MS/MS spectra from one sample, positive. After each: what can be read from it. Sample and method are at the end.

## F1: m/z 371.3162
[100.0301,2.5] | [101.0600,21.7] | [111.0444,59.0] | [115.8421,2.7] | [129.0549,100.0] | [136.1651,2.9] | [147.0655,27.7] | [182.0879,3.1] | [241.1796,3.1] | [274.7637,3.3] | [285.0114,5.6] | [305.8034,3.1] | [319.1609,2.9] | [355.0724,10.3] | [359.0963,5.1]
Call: C22H42O4, [M+H]+: Di(2-ethylhexyl) adipate or an isomer (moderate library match). CCCCC(CC)COC(=O)CCCCC(=O)OCC(CC)CCCC. Compound class: Lipids and lipid-like molecules / Fatty Acyls. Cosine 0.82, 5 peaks. Elutes at 12.1 min.
Annotated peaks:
- m/z 101.0600 C5H9O2+
- m/z 111.0444 C6H7O2+
- m/z 129.0549 C6H9O3+
- m/z 147.0655 C6H11O4+
- m/z 241.1796 C14H25O3+

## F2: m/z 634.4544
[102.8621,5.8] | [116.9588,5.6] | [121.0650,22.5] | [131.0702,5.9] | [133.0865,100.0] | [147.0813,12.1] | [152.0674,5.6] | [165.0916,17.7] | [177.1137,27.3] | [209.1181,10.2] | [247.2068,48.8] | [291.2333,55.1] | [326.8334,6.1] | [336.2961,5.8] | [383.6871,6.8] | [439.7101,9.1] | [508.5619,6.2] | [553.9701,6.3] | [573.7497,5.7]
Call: Nonoxynol-9, CCCCCCCCCc1ccc(OCCOCCOCCOCCOCCOCCOCCOCCOCCO)cc1 or a close isomer (C33H60O10, [M+NH4]+). Likely class: Phenol ethers. Elutes at 14.3 min.
Annotated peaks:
- m/z 121.0650 C8H9O+
- m/z 131.0702 C6H11O3+
- m/z 133.0865 C6H13O3+
- m/z 147.0813 C10H11O+
- m/z 165.0916 C10H13O2+
- m/z 209.1181 C12H17O3+
- m/z 247.2068 C17H27O+
- m/z 291.2333 C19H31O2+
Possible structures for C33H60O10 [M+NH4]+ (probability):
- Nonoxynol-9, CCCCCCCCCc1ccc(OCCOCCOCCOCCOCCOCCOCCOCCOCCO)cc1 0.32
- CCC(C)CC(C)(CC)c1ccc(OCCOCCOCCOCCOCCOCCOCCOCCOCCO)cc1 0.06
- CCC(C)CCC(CC)c1ccc(OCCOCCOCCOCCOCCOCCOCCOCCOCCO)cc1 0.05
- CCCCCCC(C)(C)c1ccc(OCCOCCOCCOCCOCCOCCOCCOCCOCCO)cc1 0.04
- other 0.53

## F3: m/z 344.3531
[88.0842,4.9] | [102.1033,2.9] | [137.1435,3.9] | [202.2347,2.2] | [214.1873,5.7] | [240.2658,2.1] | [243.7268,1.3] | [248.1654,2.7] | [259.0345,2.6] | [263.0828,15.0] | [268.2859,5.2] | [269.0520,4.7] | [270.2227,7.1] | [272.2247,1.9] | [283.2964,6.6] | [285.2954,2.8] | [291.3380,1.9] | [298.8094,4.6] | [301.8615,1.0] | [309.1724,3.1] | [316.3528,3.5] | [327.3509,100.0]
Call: Ion formula C21H46NO2+; adduct and structure open. Elutes at 10.5 min.

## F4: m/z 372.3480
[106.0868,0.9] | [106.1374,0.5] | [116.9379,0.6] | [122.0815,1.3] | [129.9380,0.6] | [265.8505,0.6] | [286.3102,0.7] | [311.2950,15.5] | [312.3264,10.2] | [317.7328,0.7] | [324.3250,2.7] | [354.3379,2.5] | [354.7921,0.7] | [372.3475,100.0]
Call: Ion C22H46NO3+, likely [M+H]+ of C22H45NO3; structure open. Elutes at 11.4 min.
Annotated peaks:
- m/z 106.0868 C4H12NO2+
- m/z 122.0815 C4H12NO3+
- m/z 286.3102 C18H40NO+ (loss of C4H6O2)
- m/z 311.2950 C20H39O2+ (loss of C2H7NO)
- m/z 312.3264 C20H42NO+ (loss of C2H4O2)
- m/z 354.3379 C22H44NO2+ (loss of H2O)
- m/z 372.3475 precursor
Possible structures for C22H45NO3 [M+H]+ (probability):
- N,N-bis(2-hydroxyethyl)octadecanamide, CCCCCCCCCCCCCCCCCC(=O)N(CCO)CCO 0.17
- 2-(2-hydroxyethylamino)ethyl octadecanoate, CCCCCCCCCCCCCCCCCC(=O)OCCNCCO 0.07
- other 0.76

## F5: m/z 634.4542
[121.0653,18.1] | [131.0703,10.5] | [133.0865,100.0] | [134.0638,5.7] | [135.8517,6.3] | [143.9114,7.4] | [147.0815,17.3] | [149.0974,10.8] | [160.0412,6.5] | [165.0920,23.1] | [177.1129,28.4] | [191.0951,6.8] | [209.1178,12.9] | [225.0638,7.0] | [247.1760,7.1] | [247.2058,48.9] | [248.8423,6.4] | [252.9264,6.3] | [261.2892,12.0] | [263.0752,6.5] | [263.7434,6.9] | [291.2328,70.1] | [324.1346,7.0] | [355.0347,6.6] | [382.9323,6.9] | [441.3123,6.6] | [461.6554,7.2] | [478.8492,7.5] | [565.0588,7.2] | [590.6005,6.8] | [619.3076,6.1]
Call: Nonoxynol-9, CCCCCCCCCc1ccc(OCCOCCOCCOCCOCCOCCOCCOCCOCCO)cc1 or a close isomer (C33H60O10, [M+NH4]+). Likely class: Phenol ethers. Elutes at 13.7 min.
Annotated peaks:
- m/z 121.0653 C8H9O+
- m/z 131.0703 C6H11O3+
- m/z 133.0865 C6H13O3+
- m/z 147.0815 C10H11O+
- m/z 149.0974 C10H13O+
- m/z 165.0920 C10H13O2+
- m/z 177.1129 C8H17O4+
- m/z 209.1178 C12H17O3+
- m/z 247.2058 C17H27O+
- m/z 291.2328 C19H31O2+
Possible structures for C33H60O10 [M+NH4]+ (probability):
- Nonoxynol-9, CCCCCCCCCc1ccc(OCCOCCOCCOCCOCCOCCOCCOCCOCCO)cc1 0.32
- CCC(C)CC(C)(CC)c1ccc(OCCOCCOCCOCCOCCOCCOCCOCCOCCO)cc1 0.06
- CCC(C)CCC(CC)c1ccc(OCCOCCOCCOCCOCCOCCOCCOCCOCCO)cc1 0.05
- CCCCCCC(C)(C)c1ccc(OCCOCCOCCOCCOCCOCCOCCOCCOCCO)cc1 0.04
- other 0.53

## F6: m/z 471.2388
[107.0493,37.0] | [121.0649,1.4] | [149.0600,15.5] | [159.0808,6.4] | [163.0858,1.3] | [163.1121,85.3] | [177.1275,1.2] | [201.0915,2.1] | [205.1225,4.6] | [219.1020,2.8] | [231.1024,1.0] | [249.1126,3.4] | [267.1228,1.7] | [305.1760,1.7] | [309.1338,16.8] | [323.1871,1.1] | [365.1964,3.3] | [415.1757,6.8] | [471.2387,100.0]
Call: Ion formula C27H35O7+; adduct and structure open. Elutes at 13.2 min.
Annotated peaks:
- m/z 107.0493 C7H7O+
- m/z 149.0600 C9H9O2+
- m/z 159.0808 C11H11O+
- m/z 163.1121 C11H15O+
- m/z 205.1225 C13H17O2+
- m/z 309.1338 C16H21O6+
- m/z 415.1757 C23H27O7+ (loss of C4H8)
- m/z 471.2387 precursor

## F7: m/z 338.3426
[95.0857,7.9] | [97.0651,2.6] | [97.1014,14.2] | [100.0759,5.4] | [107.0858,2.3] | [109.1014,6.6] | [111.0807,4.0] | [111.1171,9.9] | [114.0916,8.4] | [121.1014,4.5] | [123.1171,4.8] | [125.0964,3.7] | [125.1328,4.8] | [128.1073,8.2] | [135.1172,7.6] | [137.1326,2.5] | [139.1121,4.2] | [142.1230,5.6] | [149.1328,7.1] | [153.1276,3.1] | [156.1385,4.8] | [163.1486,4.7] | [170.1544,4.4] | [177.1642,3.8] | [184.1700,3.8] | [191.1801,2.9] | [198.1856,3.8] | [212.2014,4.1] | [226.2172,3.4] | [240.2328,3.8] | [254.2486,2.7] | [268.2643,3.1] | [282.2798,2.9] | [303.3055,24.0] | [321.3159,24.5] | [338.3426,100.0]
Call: FA 22:1 amide, C22H43NO, [M+H]+ (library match). Class: fatty acid amide. Elutes at 14.1 min.
Annotated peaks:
- m/z 97.1014 C7H13+
- m/z 109.1014 C8H13+
- m/z 111.1171 C8H15+
- m/z 114.0916 C6H12NO+
- m/z 121.1014 C9H13+
- m/z 123.1171 C9H15+
- m/z 125.1328 C9H17+
- m/z 128.1073 C7H14NO+
- m/z 135.1172 C10H15+
- m/z 137.1326 C10H17+
- m/z 139.1121 C9H15O+
- m/z 142.1230 C8H16NO+
- m/z 149.1328 C11H17+
- m/z 153.1276 C10H17O+
- m/z 156.1385 C9H18NO+
- m/z 163.1486 C12H19+
- m/z 170.1544 C10H20NO+
- m/z 177.1642 C13H21+
- m/z 184.1700 C11H22NO+
- m/z 198.1856 C12H24NO+
- m/z 212.2014 C13H26NO+
- m/z 226.2172 C14H28NO+
- m/z 240.2328 C15H30NO+ (loss of C7H14)
- m/z 254.2486 C16H32NO+ (loss of C6H12)
- m/z 268.2643 C17H34NO+ (loss of C5H10)
- m/z 282.2798 C18H36NO+ (loss of C4H8)
- m/z 303.3055 C22H39+ (loss of H2O + NH3)
- m/z 321.3159 C22H41O+ (loss of NH3)
- m/z 338.3426 precursor

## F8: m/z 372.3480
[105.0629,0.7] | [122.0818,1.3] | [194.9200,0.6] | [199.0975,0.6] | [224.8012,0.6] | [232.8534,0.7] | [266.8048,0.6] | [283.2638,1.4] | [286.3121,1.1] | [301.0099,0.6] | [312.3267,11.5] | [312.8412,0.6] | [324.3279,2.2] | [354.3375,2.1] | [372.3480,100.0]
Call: Ion formula C22H46NO3+; adduct and structure open. Elutes at 12.8 min.
Annotated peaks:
- m/z 122.0818 C4H12NO3+
- m/z 283.2638 C18H35O2+ (loss of C4H11NO)
- m/z 286.3121 C18H40NO+ (loss of C4H6O2)
- m/z 312.3267 C20H42NO+ (loss of C2H4O2)
- m/z 324.3279 C21H42NO+ (loss of CH4O2)
- m/z 354.3375 C22H44NO2+ (loss of H2O)
- m/z 372.3480 precursor
Possible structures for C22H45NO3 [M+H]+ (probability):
- N,N-bis(2-hydroxyethyl)octadec-9-en-1-amine oxide, CCCCCCCCC=CCCCCCCCC[N+]([O-])(CCO)CCO 0.24
- other 0.76

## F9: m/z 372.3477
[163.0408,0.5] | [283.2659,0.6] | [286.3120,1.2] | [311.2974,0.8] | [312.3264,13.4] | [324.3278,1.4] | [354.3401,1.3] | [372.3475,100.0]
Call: Ion formula C22H46NO3+; adduct and structure open. Elutes at 12.6 min.
Annotated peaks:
- m/z 286.3120 C18H40NO+ (loss of C4H6O2)
- m/z 312.3264 C20H42NO+ (loss of C2H4O2)
- m/z 324.3278 C21H42NO+ (loss of CH4O2)
- m/z 372.3475 precursor
Possible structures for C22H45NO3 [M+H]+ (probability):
- N,N-bis(2-hydroxyethyl)octadec-9-en-1-amine oxide, CCCCCCCCC=CCCCCCCCC[N+]([O-])(CCO)CCO 0.24
- other 0.76

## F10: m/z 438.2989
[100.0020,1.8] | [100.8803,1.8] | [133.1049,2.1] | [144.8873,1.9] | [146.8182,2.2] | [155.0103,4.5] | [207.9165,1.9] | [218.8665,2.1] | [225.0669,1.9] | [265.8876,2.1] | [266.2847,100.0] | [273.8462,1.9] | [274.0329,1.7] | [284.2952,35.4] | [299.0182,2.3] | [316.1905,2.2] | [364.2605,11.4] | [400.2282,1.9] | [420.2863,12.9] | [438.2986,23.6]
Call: [M+H]+ of LPE O-16:1, C21H44NO6P; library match, given at the level the spectrum supports. Double-bond position and branching are not determined. (ether lysophosphatidylethanolamine). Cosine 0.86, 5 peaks. Elutes at 8.7 min.
Annotated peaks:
- m/z 155.0103 C3H8O5P+
- m/z 266.2847 C18H36N+
- m/z 284.2952 C18H38NO+
- m/z 438.2986 precursor

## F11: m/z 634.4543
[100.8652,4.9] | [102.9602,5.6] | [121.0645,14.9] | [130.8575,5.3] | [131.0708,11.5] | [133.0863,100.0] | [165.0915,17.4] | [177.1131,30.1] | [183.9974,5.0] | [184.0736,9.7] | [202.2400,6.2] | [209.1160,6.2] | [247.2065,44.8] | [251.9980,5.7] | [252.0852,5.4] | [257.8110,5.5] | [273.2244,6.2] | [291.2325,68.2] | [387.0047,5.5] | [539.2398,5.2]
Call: Nonoxynol-9, CCCCCCCCCc1ccc(OCCOCCOCCOCCOCCOCCOCCOCCOCCO)cc1 or a close isomer (C33H60O10, [M+NH4]+). Likely class: Phenol ethers. Elutes at 14.1 min.
Annotated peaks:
- m/z 121.0645 C8H9O+
- m/z 131.0708 C6H11O3+
- m/z 133.0863 C6H13O3+
- m/z 165.0915 C10H13O2+
- m/z 177.1131 C8H17O4+
- m/z 247.2065 C17H27O+
- m/z 291.2325 C19H31O2+
Possible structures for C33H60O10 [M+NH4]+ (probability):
- Nonoxynol-9, CCCCCCCCCc1ccc(OCCOCCOCCOCCOCCOCCOCCOCCOCCO)cc1 0.32
- CCC(C)CC(C)(CC)c1ccc(OCCOCCOCCOCCOCCOCCOCCOCCOCCO)cc1 0.06
- CCC(C)CCC(CC)c1ccc(OCCOCCOCCOCCOCCOCCOCCOCCOCCO)cc1 0.05
- CCCCCCC(C)(C)c1ccc(OCCOCCOCCOCCOCCOCCOCCOCCOCCO)cc1 0.04
- other 0.53

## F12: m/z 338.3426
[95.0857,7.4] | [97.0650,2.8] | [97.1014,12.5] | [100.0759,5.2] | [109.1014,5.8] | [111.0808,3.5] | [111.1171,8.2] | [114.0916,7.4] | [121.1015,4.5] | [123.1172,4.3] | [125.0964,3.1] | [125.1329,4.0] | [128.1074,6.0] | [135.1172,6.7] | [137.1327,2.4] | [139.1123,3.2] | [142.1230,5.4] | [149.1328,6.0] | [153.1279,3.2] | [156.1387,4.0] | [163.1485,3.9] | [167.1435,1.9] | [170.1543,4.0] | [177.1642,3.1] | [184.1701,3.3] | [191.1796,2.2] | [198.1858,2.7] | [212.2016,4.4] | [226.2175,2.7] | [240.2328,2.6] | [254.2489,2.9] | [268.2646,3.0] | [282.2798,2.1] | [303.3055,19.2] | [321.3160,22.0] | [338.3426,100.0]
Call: [M+H]+ of FA 22:1 amide, C22H43NO; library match, given at the level the spectrum supports. Belongs to fatty acid amide. Elutes at 14.2 min.
Annotated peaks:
- m/z 95.0857 C7H11+
- m/z 97.0650 C6H9O+
- m/z 97.1014 C7H13+
- m/z 100.0759 C5H10NO+
- m/z 109.1014 C8H13+
- m/z 111.0808 C7H11O+
- m/z 111.1171 C8H15+
- m/z 114.0916 C6H12NO+
- m/z 121.1015 C9H13+
- m/z 123.1172 C9H15+
- m/z 125.0964 C8H13O+
- m/z 125.1329 C9H17+
- m/z 128.1074 C7H14NO+
- m/z 135.1172 C10H15+
- m/z 137.1327 C10H17+
- m/z 139.1123 C9H15O+
- m/z 142.1230 C8H16NO+
- m/z 149.1328 C11H17+
- m/z 153.1279 C10H17O+
- m/z 156.1387 C9H18NO+
- m/z 163.1485 C12H19+
- m/z 170.1543 C10H20NO+
- m/z 177.1642 C13H21+
- m/z 184.1701 C11H22NO+
- m/z 198.1858 C12H24NO+
- m/z 212.2016 C13H26NO+
- m/z 226.2175 C14H28NO+
- m/z 240.2328 C15H30NO+ (loss of C7H14)
- m/z 254.2489 C16H32NO+ (loss of C6H12)
- m/z 268.2646 C17H34NO+ (loss of C5H10)
- m/z 282.2798 C18H36NO+ (loss of C4H8)
- m/z 303.3055 C22H39+ (loss of H2O + NH3)
- m/z 321.3160 C22H41O+ (loss of NH3)
- m/z 338.3426 precursor

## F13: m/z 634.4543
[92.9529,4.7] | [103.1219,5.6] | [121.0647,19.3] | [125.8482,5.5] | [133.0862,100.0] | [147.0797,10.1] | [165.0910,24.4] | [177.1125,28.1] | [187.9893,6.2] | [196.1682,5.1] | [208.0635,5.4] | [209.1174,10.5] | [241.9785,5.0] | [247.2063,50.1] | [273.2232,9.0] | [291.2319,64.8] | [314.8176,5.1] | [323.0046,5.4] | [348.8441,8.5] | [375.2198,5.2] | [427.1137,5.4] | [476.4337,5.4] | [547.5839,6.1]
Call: Nonoxynol-9, CCCCCCCCCc1ccc(OCCOCCOCCOCCOCCOCCOCCOCCOCCO)cc1 or a close isomer (C33H60O10, [M+NH4]+). Likely class: Phenol ethers. Elutes at 14.6 min.
Annotated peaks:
- m/z 121.0647 C8H9O+
- m/z 133.0862 C6H13O3+
- m/z 165.0910 C10H13O2+
- m/z 177.1125 C8H17O4+
- m/z 209.1174 C12H17O3+
- m/z 247.2063 C17H27O+
- m/z 291.2319 C19H31O2+
- m/z 476.4337 C27H58NO5+
Possible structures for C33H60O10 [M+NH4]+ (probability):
- Nonoxynol-9, CCCCCCCCCc1ccc(OCCOCCOCCOCCOCCOCCOCCOCCOCCO)cc1 0.32
- CCC(C)CC(C)(CC)c1ccc(OCCOCCOCCOCCOCCOCCOCCOCCOCCO)cc1 0.06
- CCC(C)CCC(CC)c1ccc(OCCOCCOCCOCCOCCOCCOCCOCCOCCO)cc1 0.05
- CCCCCCC(C)(C)c1ccc(OCCOCCOCCOCCOCCOCCOCCOCCOCCO)cc1 0.04
- other 0.53

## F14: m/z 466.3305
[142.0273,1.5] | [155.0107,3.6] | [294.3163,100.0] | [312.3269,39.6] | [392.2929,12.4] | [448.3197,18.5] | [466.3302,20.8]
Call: Ion C23H49NO6P+, likely [M+H]+ of C23H48NO6P; structure open. Likely class: Glycerophospholipids. Elutes at 10.3 min.
Annotated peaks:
- m/z 294.3163 C20H40N+
- m/z 312.3269 C20H42NO+
- m/z 392.2929 C20H43NO4P+ (loss of C3H6O2)
- m/z 448.3197 C23H47NO5P+ (loss of H2O)
- m/z 466.3302 precursor

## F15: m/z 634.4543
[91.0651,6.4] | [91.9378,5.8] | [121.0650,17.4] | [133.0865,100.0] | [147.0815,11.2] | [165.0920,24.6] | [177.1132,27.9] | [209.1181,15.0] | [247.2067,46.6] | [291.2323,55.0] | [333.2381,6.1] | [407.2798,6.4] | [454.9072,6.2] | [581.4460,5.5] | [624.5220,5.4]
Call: Nonoxynol-9, CCCCCCCCCc1ccc(OCCOCCOCCOCCOCCOCCOCCOCCOCCO)cc1 or a close isomer (C33H60O10, [M+NH4]+). Likely class: Phenol ethers. Elutes at 12.3 min.
Annotated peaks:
- m/z 121.0650 C8H9O+
- m/z 133.0865 C6H13O3+
- m/z 147.0815 C10H11O+
- m/z 165.0920 C10H13O2+
- m/z 177.1132 C8H17O4+
- m/z 209.1181 C12H17O3+
- m/z 247.2067 C17H27O+
- m/z 291.2323 C19H31O2+
Possible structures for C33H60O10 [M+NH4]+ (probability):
- Nonoxynol-9, CCCCCCCCCc1ccc(OCCOCCOCCOCCOCCOCCOCCOCCOCCO)cc1 0.32
- CCC(C)CC(C)(CC)c1ccc(OCCOCCOCCOCCOCCOCCOCCOCCOCCO)cc1 0.06
- CCC(C)CCC(CC)c1ccc(OCCOCCOCCOCCOCCOCCOCCOCCOCCO)cc1 0.05
- CCCCCCC(C)(C)c1ccc(OCCOCCOCCOCCOCCOCCOCCOCCOCCO)cc1 0.04
- other 0.53

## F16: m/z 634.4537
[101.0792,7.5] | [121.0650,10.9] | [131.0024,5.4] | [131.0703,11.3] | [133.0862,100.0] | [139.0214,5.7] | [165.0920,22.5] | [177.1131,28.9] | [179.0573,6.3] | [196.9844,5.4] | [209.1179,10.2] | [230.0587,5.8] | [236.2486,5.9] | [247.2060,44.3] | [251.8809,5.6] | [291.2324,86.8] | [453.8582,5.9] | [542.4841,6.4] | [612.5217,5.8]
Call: Nonoxynol-9, CCCCCCCCCc1ccc(OCCOCCOCCOCCOCCOCCOCCOCCOCCO)cc1 or a close isomer (C33H60O10, [M+NH4]+). Likely class: Phenol ethers. Elutes at 11.7 min.
Annotated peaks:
- m/z 121.0650 C8H9O+
- m/z 131.0703 C6H11O3+
- m/z 133.0862 C6H13O3+
- m/z 165.0920 C10H13O2+
- m/z 177.1131 C8H17O4+
- m/z 209.1179 C12H17O3+
- m/z 247.2060 C17H27O+
- m/z 291.2324 C19H31O2+
Possible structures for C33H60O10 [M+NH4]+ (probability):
- Nonoxynol-9, CCCCCCCCCc1ccc(OCCOCCOCCOCCOCCOCCOCCOCCOCCO)cc1 0.32
- CCC(C)CC(C)(CC)c1ccc(OCCOCCOCCOCCOCCOCCOCCOCCOCCO)cc1 0.06
- CCC(C)CCC(CC)c1ccc(OCCOCCOCCOCCOCCOCCOCCOCCOCCO)cc1 0.05
- CCCCCCC(C)(C)c1ccc(OCCOCCOCCOCCOCCOCCOCCOCCOCCO)cc1 0.04
- other 0.53

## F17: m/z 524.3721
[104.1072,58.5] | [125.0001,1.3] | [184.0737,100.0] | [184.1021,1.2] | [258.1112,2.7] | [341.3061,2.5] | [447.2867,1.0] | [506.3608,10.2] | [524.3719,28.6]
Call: Lipid: LPC 18:0 (C26H54NO7P, [M+H]+). Elutes at 9.4 min.
Annotated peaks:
- m/z 104.1072 C5H14NO+
- m/z 184.0737 C5H15NO4P+
- m/z 506.3608 C26H53NO6P+ (loss of H2O)
- m/z 524.3719 precursor

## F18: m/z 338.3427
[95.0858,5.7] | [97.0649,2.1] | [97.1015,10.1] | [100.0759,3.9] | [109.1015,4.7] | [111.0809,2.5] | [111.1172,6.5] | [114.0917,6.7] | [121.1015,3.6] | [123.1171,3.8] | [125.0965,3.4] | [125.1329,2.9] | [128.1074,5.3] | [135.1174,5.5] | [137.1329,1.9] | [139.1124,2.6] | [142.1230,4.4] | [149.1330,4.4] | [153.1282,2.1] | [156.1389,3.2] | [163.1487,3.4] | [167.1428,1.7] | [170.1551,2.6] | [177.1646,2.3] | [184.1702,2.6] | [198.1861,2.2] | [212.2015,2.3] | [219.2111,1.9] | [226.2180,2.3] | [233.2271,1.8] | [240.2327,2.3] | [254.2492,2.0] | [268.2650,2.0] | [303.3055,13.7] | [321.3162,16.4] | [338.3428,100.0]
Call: [M+H]+ of FA 22:1 amide, C22H43NO; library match, given at the level the spectrum supports. Belongs to fatty acid amide. Elutes at 13.7 min.
Annotated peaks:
- m/z 95.0858 C7H11+
- m/z 97.0649 C6H9O+
- m/z 97.1015 C7H13+
- m/z 100.0759 C5H10NO+
- m/z 109.1015 C8H13+
- m/z 111.0809 C7H11O+
- m/z 111.1172 C8H15+
- m/z 114.0917 C6H12NO+
- m/z 121.1015 C9H13+
- m/z 123.1171 C9H15+
- m/z 125.0965 C8H13O+
- m/z 125.1329 C9H17+
- m/z 128.1074 C7H14NO+
- m/z 135.1174 C10H15+
- m/z 137.1329 C10H17+
- m/z 139.1124 C9H15O+
- m/z 142.1230 C8H16NO+
- m/z 149.1330 C11H17+
- m/z 153.1282 C10H17O+
- m/z 156.1389 C9H18NO+
- m/z 163.1487 C12H19+
- m/z 170.1551 C10H20NO+
- m/z 177.1646 C13H21+
- m/z 184.1702 C11H22NO+
- m/z 198.1861 C12H24NO+
- m/z 212.2015 C13H26NO+
- m/z 226.2180 C14H28NO+
- m/z 240.2327 C15H30NO+ (loss of C7H14)
- m/z 254.2492 C16H32NO+ (loss of C6H12)
- m/z 268.2650 C17H34NO+ (loss of C5H10)
- m/z 303.3055 C22H39+ (loss of H2O + NH3)
- m/z 321.3162 C22H41O+ (loss of NH3)
- m/z 338.3428 precursor

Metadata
Species: Homo sapiens
Acquired on: LTQ Orbitrap Velos
Strain: HEK293T
Time: 48 h
Treatment: viral protein orf8 plasmid
Material: cells
Project: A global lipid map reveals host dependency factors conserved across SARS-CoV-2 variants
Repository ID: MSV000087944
